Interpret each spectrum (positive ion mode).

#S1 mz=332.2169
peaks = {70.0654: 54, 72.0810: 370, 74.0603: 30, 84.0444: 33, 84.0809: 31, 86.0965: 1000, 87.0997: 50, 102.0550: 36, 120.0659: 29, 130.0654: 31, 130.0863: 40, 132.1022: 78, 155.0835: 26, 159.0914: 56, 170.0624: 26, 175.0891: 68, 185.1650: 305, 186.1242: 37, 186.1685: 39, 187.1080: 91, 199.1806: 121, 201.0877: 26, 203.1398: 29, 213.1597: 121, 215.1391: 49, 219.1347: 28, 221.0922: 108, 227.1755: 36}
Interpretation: C15H30N3O5+; most likely C15H29N3O5 as [M+H]+. No structure assigned. Retention 0.9 min.
Structure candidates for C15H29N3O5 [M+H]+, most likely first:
- Leu-Val-Thr, CC(C)CC(N)C(=O)NC(C(=O)NC(C(=O)O)C(C)O)C(C)C: 9%
- Ile-Val-Thr, CCC(C)C(N)C(=O)NC(C(=O)NC(C(=O)O)C(C)O)C(C)C: 3%
- something else: 88%
Fragment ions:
- 70.0654: C4H8N+
- 72.0810: C4H10N+
- 86.0965: C5H12N+
- 132.1022: C6H14NO2+
- 159.0914: C10H11N2+
- 185.1650: C10H21N2O+
- 187.1080: C8H15N2O3+
- 199.1806: C11H23N2O+
- 213.1597: C11H21N2O2+
- 215.1391: C10H19N2O3+

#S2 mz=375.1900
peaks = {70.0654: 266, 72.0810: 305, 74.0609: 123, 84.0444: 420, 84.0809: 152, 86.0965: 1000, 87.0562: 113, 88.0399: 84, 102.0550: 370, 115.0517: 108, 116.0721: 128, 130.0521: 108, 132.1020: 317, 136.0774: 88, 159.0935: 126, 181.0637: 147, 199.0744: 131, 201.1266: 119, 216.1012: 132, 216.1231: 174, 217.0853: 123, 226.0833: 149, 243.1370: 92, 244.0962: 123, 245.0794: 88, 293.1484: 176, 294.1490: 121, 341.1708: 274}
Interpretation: C15H27N4O7+; most likely C15H26N4O7 as [M+H]+. No structure assigned. Retention 0.9 min.
Structure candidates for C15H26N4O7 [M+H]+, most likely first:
- Asn-Glu-Ile, CCC(C)C(NC(=O)C(CCC(=O)O)NC(=O)C(N)CC(N)=O)C(=O)O: 9%
- Asn-Glu-Leu, CC(C)CC(NC(=O)C(CCC(=O)O)NC(=O)C(N)CC(N)=O)C(=O)O: 6%
- something else: 85%
Fragment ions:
- 70.0654: C4H8N+
- 72.0810: C4H10N+
- 74.0609: C3H8NO+
- 84.0444: C4H6NO+
- 84.0809: C5H10N+
- 86.0965: C5H12N+
- 87.0562: C3H7N2O+
- 88.0399: C3H6NO2+
- 102.0550: C4H8NO2+
- 132.1020: C6H14NO2+
- 199.0744: C13H11O2+
- 216.1012: C13H14NO2+
- 216.1231: C10H18NO4+
- 217.0853: C13H13O3+
- 226.0833: C9H12N3O4+
- 244.0962: C14H14NO3+

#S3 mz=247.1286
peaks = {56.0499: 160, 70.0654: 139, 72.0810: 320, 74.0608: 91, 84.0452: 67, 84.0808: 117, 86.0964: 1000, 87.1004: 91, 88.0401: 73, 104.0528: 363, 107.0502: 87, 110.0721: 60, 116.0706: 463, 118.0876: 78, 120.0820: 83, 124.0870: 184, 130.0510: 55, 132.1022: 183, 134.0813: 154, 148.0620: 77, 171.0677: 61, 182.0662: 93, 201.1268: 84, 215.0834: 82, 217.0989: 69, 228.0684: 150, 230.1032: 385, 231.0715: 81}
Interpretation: C10H19N2O5+; most likely C10H18N2O5 as [M+H]+. No structure assigned. Retention 1.0 min.
Fragment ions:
- 56.0499: C3H6N+
- 70.0654: C4H8N+
- 72.0810: C4H10N+
- 74.0608: C3H8NO+
- 84.0452: C4H6NO+
- 84.0808: C5H10N+
- 86.0964: C5H12N+
- 88.0401: C3H6NO2+
- 107.0502: C7H7O+
- 116.0706: C5H10NO2+
- 118.0876: C5H12NO2+
- 120.0820: C8H10N+
- 130.0510: C5H8NO3+
- 132.1022: C6H14NO2+
- 134.0813: C5H12NO3+
- 230.1032: C10H16NO5+ loss of NH3

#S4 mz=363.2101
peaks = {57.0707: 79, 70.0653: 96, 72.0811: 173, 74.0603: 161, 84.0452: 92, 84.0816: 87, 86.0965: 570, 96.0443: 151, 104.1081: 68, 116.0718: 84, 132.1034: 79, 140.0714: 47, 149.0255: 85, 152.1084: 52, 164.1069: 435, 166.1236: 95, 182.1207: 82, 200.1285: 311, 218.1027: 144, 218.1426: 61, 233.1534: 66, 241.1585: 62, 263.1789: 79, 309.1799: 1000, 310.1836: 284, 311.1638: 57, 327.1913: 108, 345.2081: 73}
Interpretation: C16H31N2O7+; most likely C16H30N2O7 as [M+H]+. No structure assigned. Retention 1.0 min.
Fragment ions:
- 57.0707: C4H9+
- 70.0653: C4H8N+
- 72.0811: C4H10N+
- 74.0603: C3H8NO+
- 84.0452: C4H6NO+
- 84.0816: C5H10N+
- 86.0965: C5H12N+
- 96.0443: C5H6NO+
- 104.1081: C5H14NO+
- 116.0718: C5H10NO2+
- 140.0714: C7H10NO2+
- 164.1069: C10H14NO+
- 166.1236: C10H16NO+
- 200.1285: C10H18NO3+
- 218.1027: C9H16NO5+
- 233.1534: C15H21O2+
- 309.1799: C16H25N2O4+ loss of 3 H2O
- 327.1913: C16H27N2O5+ loss of 2 H2O

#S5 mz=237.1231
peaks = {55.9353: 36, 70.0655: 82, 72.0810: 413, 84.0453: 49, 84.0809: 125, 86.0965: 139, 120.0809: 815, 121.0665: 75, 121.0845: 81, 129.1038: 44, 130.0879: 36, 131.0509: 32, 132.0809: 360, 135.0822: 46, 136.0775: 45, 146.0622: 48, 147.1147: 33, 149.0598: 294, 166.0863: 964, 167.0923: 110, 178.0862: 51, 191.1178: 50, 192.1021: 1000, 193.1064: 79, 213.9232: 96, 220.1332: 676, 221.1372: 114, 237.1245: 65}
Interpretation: C12H17N2O3+; most likely C12H16N2O3 as [M+H]+. No structure assigned. Retention 1.0 min.
Fragment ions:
- 70.0655: C4H8N+
- 72.0810: C4H10N+
- 84.0453: C4H6NO+
- 84.0809: C5H10N+
- 86.0965: C5H12N+
- 120.0809: C8H10N+
- 132.0809: C9H10N+
- 149.0598: C9H9O2+ loss of C3H8N2O
- 166.0863: C9H12NO2+ loss of C3H5NO
- 178.0862: C10H12NO2+ loss of C2H5NO
- 191.1178: C11H15N2O+ loss of CH2O2
- 192.1021: C11H14NO2+ loss of CH3NO
- 237.1245: C12H17N2O3+ precursor

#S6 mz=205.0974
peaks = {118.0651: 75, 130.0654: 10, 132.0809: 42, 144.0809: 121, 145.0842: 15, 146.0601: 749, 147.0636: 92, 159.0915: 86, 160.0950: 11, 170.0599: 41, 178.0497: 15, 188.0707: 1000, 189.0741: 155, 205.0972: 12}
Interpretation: C11H12N2O2, seen as [M+H]+. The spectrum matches Tryptophan, NC(Cc1c[nH]c2ccccc12)C(=O)O (MSI level 2). Could also be O=C(O)CNCc1c[nH]c2ccccc12. Retention 1.0 min.
Fragment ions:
- 118.0651: C8H8N+ loss of C3H5NO2
- 130.0654: C9H8N+ loss of C2H5NO2
- 132.0809: C9H10N+ loss of C2H3NO2
- 144.0809: C10H10N+ loss of CH3NO2
- 146.0601: C9H8NO+ loss of C2H5NO
- 159.0915: C10H11N2+ loss of CH2O2
- 170.0599: C11H8NO+ loss of H2O + NH3
- 188.0707: C11H10NO2+ loss of NH3
- 205.0972: C11H13N2O2+ precursor

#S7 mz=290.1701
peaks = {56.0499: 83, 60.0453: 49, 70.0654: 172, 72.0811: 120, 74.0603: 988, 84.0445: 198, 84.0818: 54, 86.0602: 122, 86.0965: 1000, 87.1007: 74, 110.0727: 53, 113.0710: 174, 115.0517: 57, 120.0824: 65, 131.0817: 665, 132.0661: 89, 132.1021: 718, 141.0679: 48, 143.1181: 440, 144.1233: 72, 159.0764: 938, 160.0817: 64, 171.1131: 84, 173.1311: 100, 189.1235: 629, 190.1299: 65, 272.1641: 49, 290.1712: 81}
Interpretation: C12H24N3O5+; most likely C12H23N3O5 as [M+H]+. No structure assigned. Class: Carboxylic acids and derivatives. Retention 1.1 min.
Structure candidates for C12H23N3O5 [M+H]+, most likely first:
- Thr-Gly-Leu, CC(C)CC(NC(=O)CNC(=O)C(N)C(C)O)C(=O)O: 29%
- Thr-Gly-Ile, CCC(C)C(NC(=O)CNC(=O)C(N)C(C)O)C(=O)O: 13%
- something else: 58%
Fragment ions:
- 56.0499: C3H6N+
- 60.0453: C2H6NO+
- 70.0654: C4H8N+
- 72.0811: C4H10N+
- 74.0603: C3H8NO+
- 84.0445: C4H6NO+
- 84.0818: C5H10N+
- 86.0602: C4H8NO+
- 86.0965: C5H12N+
- 113.0710: C5H9N2O+
- 131.0817: C5H11N2O2+
- 132.0661: C5H10NO3+
- 132.1021: C6H14NO2+
- 143.1181: C7H15N2O+
- 159.0764: C6H11N2O3+
- 171.1131: C8H15N2O2+
- 189.1235: C8H17N2O3+
- 290.1712: C12H24N3O5+ precursor

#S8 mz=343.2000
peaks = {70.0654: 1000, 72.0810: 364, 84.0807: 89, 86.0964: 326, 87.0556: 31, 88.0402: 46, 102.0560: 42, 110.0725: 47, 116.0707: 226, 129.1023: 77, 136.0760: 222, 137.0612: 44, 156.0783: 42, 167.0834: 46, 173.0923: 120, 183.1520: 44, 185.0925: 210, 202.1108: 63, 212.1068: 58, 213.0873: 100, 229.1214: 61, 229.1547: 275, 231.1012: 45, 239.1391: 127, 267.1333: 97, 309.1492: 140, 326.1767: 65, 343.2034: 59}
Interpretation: C15H27N4O5+; most likely C15H26N4O5 as [M+H]+. No structure assigned. Retention 1.1 min.
Fragment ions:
- 70.0654: C4H8N+
- 72.0810: C4H10N+
- 84.0807: C5H10N+
- 86.0964: C5H12N+
- 88.0402: C3H6NO2+
- 102.0560: C4H8NO2+
- 116.0707: C5H10NO2+
- 129.1023: C6H13N2O+
- 136.0760: C8H10NO+
- 173.0923: C7H13N2O3+
- 185.0925: C8H13N2O3+
- 212.1068: C14H14NO+
- 213.0873: C9H13N2O4+
- 229.1547: C11H21N2O3+
- 239.1391: C12H19N2O3+
- 267.1333: C13H19N2O4+ loss of C2H8N2O

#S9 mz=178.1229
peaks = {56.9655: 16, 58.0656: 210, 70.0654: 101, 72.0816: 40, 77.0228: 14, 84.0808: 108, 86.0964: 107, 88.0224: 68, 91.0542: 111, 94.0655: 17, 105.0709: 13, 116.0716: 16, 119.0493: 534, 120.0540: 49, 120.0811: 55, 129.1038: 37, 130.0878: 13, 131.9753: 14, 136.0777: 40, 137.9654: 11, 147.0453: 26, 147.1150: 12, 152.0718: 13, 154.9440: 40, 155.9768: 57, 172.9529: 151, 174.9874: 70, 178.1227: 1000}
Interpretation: Composition C11H16NO+; not identified further. Class: Benzene and substituted derivatives. Retention 1.1 min.
Structure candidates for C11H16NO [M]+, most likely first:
- (2-formylphenyl)methyl-trimethylazanium, C[N+](C)(C)Cc1ccccc1C=O: 28%
- (3-formylphenyl)methyl-trimethylazanium, C[N+](C)(C)Cc1cccc(C=O)c1: 22%
- trimethyl(phenacyl)azanium, C[N+](C)(C)CC(=O)c1ccccc1: 10%
- something else: 40%
Fragment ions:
- 58.0656: C3H8N+
- 70.0654: C4H8N+
- 72.0816: C4H10N+
- 84.0808: C5H10N+ loss of C6H6O
- 86.0964: C5H12N+ loss of C6H4O
- 91.0542: C7H7+ loss of C4H9NO
- 119.0493: C8H7O+ loss of C3H9N
- 120.0811: C8H10N+ loss of C3H6O
- 178.1227: C11H16NO+ precursor

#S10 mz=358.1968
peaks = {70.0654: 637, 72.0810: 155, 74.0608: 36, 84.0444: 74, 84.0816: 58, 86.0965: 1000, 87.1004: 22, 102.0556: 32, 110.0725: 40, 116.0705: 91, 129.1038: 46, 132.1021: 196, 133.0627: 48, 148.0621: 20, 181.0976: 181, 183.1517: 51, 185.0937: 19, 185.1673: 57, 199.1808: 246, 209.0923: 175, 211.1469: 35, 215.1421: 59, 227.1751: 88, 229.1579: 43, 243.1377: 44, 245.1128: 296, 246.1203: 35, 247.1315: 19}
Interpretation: C16H28N3O6+; most likely C16H27N3O6 as [M+H]+. No structure assigned. Class: Carboxylic acids and derivatives. Retention 1.1 min.
Structure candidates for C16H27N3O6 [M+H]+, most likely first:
- Pro-Glu-Ile, CCC(C)C(NC(=O)C(CCC(=O)O)NC(=O)C1CCCN1)C(=O)O: 12%
- Glu-Ile-Pro, CCC(C)C(NC(=O)C(N)CCC(=O)O)C(=O)N1CCCC1C(=O)O: 3%
- something else: 85%
Fragment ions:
- 70.0654: C4H8N+
- 72.0810: C4H10N+
- 84.0444: C4H6NO+
- 84.0816: C5H10N+
- 86.0965: C5H12N+
- 116.0705: C5H10NO2+
- 132.1021: C6H14NO2+
- 181.0976: C9H13N2O2+
- 199.1808: C11H23N2O+
- 209.0923: C10H13N2O3+
- 215.1421: C15H19O+
- 227.1751: C12H23N2O2+
- 245.1128: C10H17N2O5+

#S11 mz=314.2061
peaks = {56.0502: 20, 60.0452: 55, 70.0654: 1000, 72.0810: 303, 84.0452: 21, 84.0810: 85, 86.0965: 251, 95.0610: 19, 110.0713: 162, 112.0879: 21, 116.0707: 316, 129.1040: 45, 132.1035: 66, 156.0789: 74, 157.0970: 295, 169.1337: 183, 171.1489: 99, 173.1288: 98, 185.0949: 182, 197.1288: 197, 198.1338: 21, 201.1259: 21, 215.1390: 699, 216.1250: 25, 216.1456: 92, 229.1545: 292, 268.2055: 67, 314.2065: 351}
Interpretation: C15H28N3O4+; most likely C15H27N3O4 as [M+H]+. No structure assigned. Retention 1.2 min.
Fragment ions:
- 60.0452: C2H6NO+
- 70.0654: C4H8N+
- 72.0810: C4H10N+
- 84.0810: C5H10N+
- 86.0965: C5H12N+
- 110.0713: C5H8N3+
- 116.0707: C5H10NO2+
- 157.0970: C7H13N2O2+
- 169.1337: C9H17N2O+
- 171.1489: C9H19N2O+
- 173.1288: C8H17N2O2+
- 185.0949: C13H13O+
- 197.1288: C10H17N2O2+
- 215.1390: C10H19N2O3+ loss of C5H9NO
- 229.1545: C11H21N2O3+ loss of C4H7NO
- 314.2065: C15H28N3O4+ precursor

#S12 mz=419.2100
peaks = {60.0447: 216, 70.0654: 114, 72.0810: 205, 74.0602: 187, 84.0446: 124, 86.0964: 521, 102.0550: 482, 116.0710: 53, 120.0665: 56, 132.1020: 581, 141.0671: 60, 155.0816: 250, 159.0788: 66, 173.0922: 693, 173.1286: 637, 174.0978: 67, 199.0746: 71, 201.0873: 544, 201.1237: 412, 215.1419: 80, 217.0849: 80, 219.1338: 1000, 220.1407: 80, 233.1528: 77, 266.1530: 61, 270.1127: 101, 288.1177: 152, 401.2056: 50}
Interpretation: C17H31N4O8+; most likely C17H30N4O8 as [M+H]+. No structure assigned. Class: Polypeptides. Retention 1.2 min.
Fragment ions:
- 60.0447: C2H6NO+
- 70.0654: C4H8N+
- 72.0810: C4H10N+
- 74.0602: C3H8NO+
- 84.0446: C4H6NO+
- 86.0964: C5H12N+
- 102.0550: C4H8NO2+
- 116.0710: C5H10NO2+
- 120.0665: C4H10NO3+
- 132.1020: C6H14NO2+
- 141.0671: C6H9N2O2+
- 155.0816: C7H11N2O2+
- 173.0922: C7H13N2O3+
- 173.1286: C8H17N2O2+
- 199.0746: C13H11O2+
- 201.0873: C8H13N2O4+
- 201.1237: C9H17N2O3+
- 217.0849: C13H13O3+
- 219.1338: C9H19N2O4+
- 233.1528: C15H21O2+
- 270.1127: C16H16NO3+
- 288.1177: C11H18N3O6+
- 401.2056: C17H29N4O7+ loss of H2O

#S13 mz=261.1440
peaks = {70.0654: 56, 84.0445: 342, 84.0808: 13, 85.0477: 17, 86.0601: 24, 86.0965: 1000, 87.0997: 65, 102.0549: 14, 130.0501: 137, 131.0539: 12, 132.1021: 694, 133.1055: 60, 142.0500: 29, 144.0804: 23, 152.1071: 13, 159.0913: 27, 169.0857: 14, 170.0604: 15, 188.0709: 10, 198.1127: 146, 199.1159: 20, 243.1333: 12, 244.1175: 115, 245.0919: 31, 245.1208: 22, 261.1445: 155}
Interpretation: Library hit: gamma-Glutamylleucine; C11H20N2O5; [M+H]+; CC(C)CC(N=C(O)CCC(N)C(=O)O)C(=O)O. Regioisomers cannot be ruled out by MS2. Class: Organic acids and derivatives / Carboxylic acids and derivatives. Retention 1.2 min.
Fragment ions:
- 84.0445: C4H6NO+
- 86.0601: C4H8NO+
- 86.0965: C5H12N+
- 102.0549: C4H8NO2+
- 130.0501: C5H8NO3+
- 132.1021: C6H14NO2+
- 142.0500: C6H8NO3+
- 152.1071: C9H14NO+
- 169.0857: C9H13O3+ loss of C2H8N2O2
- 198.1127: C10H16NO3+ loss of CH5NO2
- 243.1333: C11H19N2O4+ loss of H2O
- 244.1175: C11H18NO5+ loss of NH3
- 261.1445: C11H21N2O5+ precursor

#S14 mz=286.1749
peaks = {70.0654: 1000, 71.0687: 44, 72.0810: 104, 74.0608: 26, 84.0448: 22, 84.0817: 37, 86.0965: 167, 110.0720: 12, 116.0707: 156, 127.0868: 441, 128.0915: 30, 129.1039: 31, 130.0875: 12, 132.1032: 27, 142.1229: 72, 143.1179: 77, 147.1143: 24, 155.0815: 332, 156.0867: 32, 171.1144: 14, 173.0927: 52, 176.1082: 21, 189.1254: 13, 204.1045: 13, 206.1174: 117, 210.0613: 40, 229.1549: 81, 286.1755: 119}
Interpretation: C13H24N3O4+; most likely C13H23N3O4 as [M+H]+. No structure assigned. Retention 1.4 min.
Structure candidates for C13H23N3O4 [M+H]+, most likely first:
- Gly-Pro-Ile, CCC(C)C(NC(=O)C1CCCN1C(=O)CN)C(=O)O: 16%
- Gly-Pro-Leu, CC(C)CC(NC(=O)C1CCCN1C(=O)CN)C(=O)O: 10%
- something else: 74%
Fragment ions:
- 70.0654: C4H8N+
- 72.0810: C4H10N+
- 86.0965: C5H12N+
- 116.0707: C5H10NO2+
- 127.0868: C6H11N2O+
- 142.1229: C8H16NO+
- 143.1179: C7H15N2O+
- 155.0815: C7H11N2O2+
- 173.0927: C7H13N2O3+
- 206.1174: C12H16NO2+ loss of CH8N2O2
- 229.1549: C11H21N2O3+ loss of C2H3NO
- 286.1755: C13H24N3O4+ precursor

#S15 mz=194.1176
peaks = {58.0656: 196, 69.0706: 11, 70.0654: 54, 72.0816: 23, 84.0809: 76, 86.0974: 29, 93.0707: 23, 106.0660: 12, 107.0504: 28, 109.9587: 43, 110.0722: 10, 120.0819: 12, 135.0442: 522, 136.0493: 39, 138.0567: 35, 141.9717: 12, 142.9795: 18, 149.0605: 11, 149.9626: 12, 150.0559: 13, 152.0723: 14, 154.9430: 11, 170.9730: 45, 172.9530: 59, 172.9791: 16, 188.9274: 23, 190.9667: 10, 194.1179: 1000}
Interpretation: Composition C11H16NO2+; not identified further. Retention 1.4 min.
Fragment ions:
- 58.0656: C3H8N+
- 70.0654: C4H8N+
- 72.0816: C4H10N+
- 84.0809: C5H10N+
- 86.0974: C5H12N+
- 93.0707: C7H9+
- 107.0504: C7H7O+ loss of C4H9NO
- 135.0442: C8H7O2+ loss of C3H9N
- 194.1179: C11H16NO2+ precursor

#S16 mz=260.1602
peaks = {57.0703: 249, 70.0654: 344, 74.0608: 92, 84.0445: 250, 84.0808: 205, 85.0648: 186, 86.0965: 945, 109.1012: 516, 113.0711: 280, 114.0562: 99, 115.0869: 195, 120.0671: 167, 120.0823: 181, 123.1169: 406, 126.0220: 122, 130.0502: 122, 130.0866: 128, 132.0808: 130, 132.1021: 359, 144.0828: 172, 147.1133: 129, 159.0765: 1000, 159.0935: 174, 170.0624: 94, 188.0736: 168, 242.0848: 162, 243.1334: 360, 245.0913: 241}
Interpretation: Ion formula probably C11H22N3O4+. Retention 1.4 min.
Fragment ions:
- 57.0703: C4H9+
- 70.0654: C4H8N+
- 74.0608: C3H8NO+
- 84.0445: C4H6NO+
- 84.0808: C5H10N+
- 85.0648: C5H9O+
- 86.0965: C5H12N+
- 109.1012: C8H13+
- 113.0711: C5H9N2O+
- 114.0562: C5H8NO2+
- 115.0869: C5H11N2O+
- 123.1169: C9H15+
- 130.0502: C5H8NO3+
- 130.0866: C6H12NO2+
- 132.0808: C9H10N+
- 132.1021: C6H14NO2+
- 147.1133: C6H15N2O2+
- 159.0765: C6H11N2O3+
- 243.1334: C11H19N2O4+ loss of NH3

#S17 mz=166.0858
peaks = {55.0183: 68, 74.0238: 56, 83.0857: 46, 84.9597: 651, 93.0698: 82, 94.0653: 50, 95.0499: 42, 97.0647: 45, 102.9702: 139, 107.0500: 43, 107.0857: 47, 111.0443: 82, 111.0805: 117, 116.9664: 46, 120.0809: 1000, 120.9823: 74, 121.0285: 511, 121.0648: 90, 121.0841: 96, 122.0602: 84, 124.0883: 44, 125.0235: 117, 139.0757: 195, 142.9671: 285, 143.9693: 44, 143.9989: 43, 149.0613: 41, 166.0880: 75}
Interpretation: C9H12NO2+; most likely C9H11NO2 as [M+H]+. No structure assigned. Retention 1.6 min.
Structure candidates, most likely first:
- Cinnamic acid, O=C(O)C=Cc1ccccc1 as [M+NH4]+: 12%
- Phenylalanine, NC(Cc1ccccc1)C(=O)O as [M+H]+: 3%
- something else: 85%
Fragment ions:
- 55.0183: C3H3O+
- 74.0238: C2H4NO2+ loss of C7H8
- 83.0857: C6H11+ loss of C3HNO2
- 93.0698: C7H9+ loss of C2H3NO2
- 94.0653: C6H8N+ loss of C3H4O2
- 95.0499: C6H7O+ loss of C3H5NO
- 97.0647: C6H9O+ loss of C3H3NO
- 107.0500: C7H7O+ loss of C2H5NO
- 107.0857: C8H11+ loss of CHNO2
- 111.0443: C6H7O2+ loss of C3H5N
- 111.0805: C7H11O+ loss of C2HNO
- 120.0809: C8H10N+ loss of CH2O2
- 121.0285: C7H5O2+ loss of C2H7N
- 121.0648: C8H9O+ loss of CH3NO
- 122.0602: C7H8NO+ loss of C2H4O
- 139.0757: C8H11O2+ loss of HCN
- 166.0880: C9H12NO2+ precursor

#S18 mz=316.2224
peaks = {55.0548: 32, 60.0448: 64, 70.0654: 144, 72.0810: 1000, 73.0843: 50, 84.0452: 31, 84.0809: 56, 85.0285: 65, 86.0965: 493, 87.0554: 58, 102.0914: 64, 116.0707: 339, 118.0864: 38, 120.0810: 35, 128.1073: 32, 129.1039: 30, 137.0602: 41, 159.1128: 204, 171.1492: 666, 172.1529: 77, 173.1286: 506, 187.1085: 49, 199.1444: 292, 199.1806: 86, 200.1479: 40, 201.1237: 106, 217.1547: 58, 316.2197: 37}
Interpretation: C15H30N3O4+; most likely C15H29N3O4 as [M+H]+. No structure assigned. Retention 1.7 min.
Fragment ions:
- 60.0448: C2H6NO+
- 70.0654: C4H8N+
- 72.0810: C4H10N+
- 84.0809: C5H10N+
- 85.0285: C4H5O2+
- 86.0965: C5H12N+
- 87.0554: C3H7N2O+
- 102.0914: C5H12NO+
- 116.0707: C5H10NO2+
- 137.0602: C8H9O2+
- 159.1128: C7H15N2O2+
- 171.1492: C9H19N2O+
- 173.1286: C8H17N2O2+
- 187.1085: C8H15N2O3+
- 199.1444: C10H19N2O2+
- 199.1806: C11H23N2O+
- 201.1237: C9H17N2O3+
- 217.1547: C10H21N2O3+ loss of C5H9NO
- 316.2197: C15H30N3O4+ precursor

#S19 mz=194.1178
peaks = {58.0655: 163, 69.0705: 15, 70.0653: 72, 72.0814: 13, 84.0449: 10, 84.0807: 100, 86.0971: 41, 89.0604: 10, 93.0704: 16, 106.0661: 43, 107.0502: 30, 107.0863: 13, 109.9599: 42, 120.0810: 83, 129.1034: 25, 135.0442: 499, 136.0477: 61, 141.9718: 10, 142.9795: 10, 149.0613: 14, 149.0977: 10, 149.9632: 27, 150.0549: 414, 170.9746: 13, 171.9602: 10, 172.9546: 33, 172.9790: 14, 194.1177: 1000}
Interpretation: Composition C11H16NO2+; not identified further. Retention 1.7 min.
Fragment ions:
- 58.0655: C3H8N+
- 70.0653: C4H8N+
- 84.0807: C5H10N+
- 86.0971: C5H12N+
- 106.0661: C7H8N+ loss of C4H8O2
- 107.0502: C7H7O+ loss of C4H9NO
- 120.0810: C8H10N+ loss of C3H6O2
- 135.0442: C8H7O2+ loss of C3H9N
- 150.0549: C8H8NO2+ loss of C3H8
- 194.1177: C11H16NO2+ precursor

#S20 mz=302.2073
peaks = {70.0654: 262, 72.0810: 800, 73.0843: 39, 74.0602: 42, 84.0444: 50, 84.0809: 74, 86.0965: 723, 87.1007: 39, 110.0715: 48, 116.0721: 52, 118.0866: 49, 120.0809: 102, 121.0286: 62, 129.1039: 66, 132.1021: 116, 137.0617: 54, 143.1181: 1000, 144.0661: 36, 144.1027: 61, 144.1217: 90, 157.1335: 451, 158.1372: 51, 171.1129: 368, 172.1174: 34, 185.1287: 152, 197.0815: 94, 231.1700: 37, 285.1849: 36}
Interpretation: C14H28N3O4+; most likely C14H27N3O4 as [M+H]+. No structure assigned. Retention 1.8 min.
Structure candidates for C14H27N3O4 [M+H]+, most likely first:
- Ala-Val-Ile, CCC(C)C(NC(=O)C(NC(=O)C(C)N)C(C)C)C(=O)O: 17%
- Ala-Val-Leu, CC(C)CC(NC(=O)C(NC(=O)C(C)N)C(C)C)C(=O)O: 12%
- something else: 71%
Fragment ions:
- 70.0654: C4H8N+
- 72.0810: C4H10N+
- 74.0602: C3H8NO+
- 84.0444: C4H6NO+
- 84.0809: C5H10N+
- 86.0965: C5H12N+
- 110.0715: C5H8N3+
- 118.0866: C5H12NO2+
- 120.0809: C8H10N+
- 121.0286: C7H5O2+
- 132.1021: C6H14NO2+
- 143.1181: C7H15N2O+
- 144.1027: C7H14NO2+
- 157.1335: C8H17N2O+
- 171.1129: C8H15N2O2+
- 185.1287: C9H17N2O2+

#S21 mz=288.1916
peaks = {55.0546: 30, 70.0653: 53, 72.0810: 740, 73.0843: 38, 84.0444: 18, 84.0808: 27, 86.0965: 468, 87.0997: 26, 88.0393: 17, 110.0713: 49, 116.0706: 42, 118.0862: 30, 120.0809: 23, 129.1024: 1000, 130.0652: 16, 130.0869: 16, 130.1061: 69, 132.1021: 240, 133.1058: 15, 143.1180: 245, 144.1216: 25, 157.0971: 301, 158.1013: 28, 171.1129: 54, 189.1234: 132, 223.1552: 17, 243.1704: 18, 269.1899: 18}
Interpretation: C13H26N3O4+; most likely C13H25N3O4 as [M+H]+. No structure assigned. Class: Carboxylic acids and derivatives. Retention 1.9 min.
Structure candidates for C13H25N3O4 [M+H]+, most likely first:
- Gly-Val-Leu, CC(C)CC(NC(=O)C(NC(=O)CN)C(C)C)C(=O)O: 32%
- Gly-Val-Ile, CCC(C)C(NC(=O)C(NC(=O)CN)C(C)C)C(=O)O: 7%
- something else: 61%
Fragment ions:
- 70.0653: C4H8N+
- 72.0810: C4H10N+
- 86.0965: C5H12N+
- 110.0713: C5H8N3+
- 116.0706: C5H10NO2+
- 129.1024: C6H13N2O+
- 132.1021: C6H14NO2+
- 143.1180: C7H15N2O+
- 157.0971: C7H13N2O2+
- 171.1129: C8H15N2O2+
- 189.1234: C8H17N2O3+ loss of C5H9NO

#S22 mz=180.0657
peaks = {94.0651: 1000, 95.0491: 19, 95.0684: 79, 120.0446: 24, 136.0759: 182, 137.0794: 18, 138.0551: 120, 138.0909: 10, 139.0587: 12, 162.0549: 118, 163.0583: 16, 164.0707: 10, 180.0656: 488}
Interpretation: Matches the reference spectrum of 4-Acetamidobenzoic acid. Formula C9H9NO3, ion [M+H]+, structure CC(=O)Nc1ccc(C(=O)O)cc1. Compound class: Benzene and substituted derivatives. Retention 1.9 min.
Fragment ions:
- 94.0651: C6H8N+ loss of C3H2O3
- 120.0446: C7H6NO+ loss of C2H4O2
- 136.0759: C8H10NO+ loss of CO2
- 138.0551: C7H8NO2+ loss of C2H2O
- 162.0549: C9H8NO2+ loss of H2O
- 180.0656: C9H10NO3+ precursor

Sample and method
Source: Mus musculus
Acquired on: Q Exactive
Sample: material: feces; treatment: intermittent hypoxia and hypercapnia; genotype: Ldlr knockout; medium: high-fat diet; method: RPLC positive mode Q Exactive; health: obstructive sleep apnea model; time: age 14 weeks
Data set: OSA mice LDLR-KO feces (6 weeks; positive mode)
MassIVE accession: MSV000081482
